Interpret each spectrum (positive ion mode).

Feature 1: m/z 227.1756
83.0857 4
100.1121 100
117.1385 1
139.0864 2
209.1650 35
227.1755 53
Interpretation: Composition C12H23N2O2+; not identified further. Retention 47 s.
Peaks: m/z 100.1121 C6H14N+ | m/z 209.1650 C12H21N2O+ | m/z 227.1755 C12H23N2O2+ (precursor)

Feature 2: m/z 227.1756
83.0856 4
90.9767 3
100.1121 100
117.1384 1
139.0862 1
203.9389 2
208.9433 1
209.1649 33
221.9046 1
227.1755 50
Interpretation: Composition C12H23N2O2+; not identified further. Retention 29 s.
Peaks: m/z 100.1121 C6H14N+ | m/z 209.1649 C12H21N2O+ | m/z 227.1755 C12H23N2O2+ (precursor)

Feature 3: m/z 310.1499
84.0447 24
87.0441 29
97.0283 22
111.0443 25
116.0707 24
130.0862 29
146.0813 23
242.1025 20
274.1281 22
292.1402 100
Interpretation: Ion C12H24NO8+, likely [M+H]+ of C12H23NO8; structure open. Retention 44 s.
Peaks: m/z 84.0447 C4H6NO+ | m/z 87.0441 C4H7O2+ | m/z 97.0283 C5H5O2+ | m/z 111.0443 C6H7O2+ | m/z 116.0707 C5H10NO2+ | m/z 130.0862 C6H12NO2+ | m/z 146.0813 C6H12NO3+ | m/z 242.1025 C11H16NO5+ | m/z 274.1281 C12H20NO6+ | m/z 292.1402 C12H22NO7+
Structure candidates for C12H23NO8 [M+H]+, most likely first: COC1(CO)CC(O)C(NC(C)=O)C(C(O)C(O)CO)O1 0.15 | COCC1(O)CC(O)C(NC(C)=O)C(C(O)C(O)CO)O1 0.04 | not listed 0.81

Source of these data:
Source given for the study: environmental samples
MS platform: Q Exactive
Study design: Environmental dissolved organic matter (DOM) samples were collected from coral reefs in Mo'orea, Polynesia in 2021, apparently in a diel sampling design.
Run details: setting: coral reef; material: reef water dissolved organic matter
Dataset: Moorea2021 Diel PearlJam Recharge
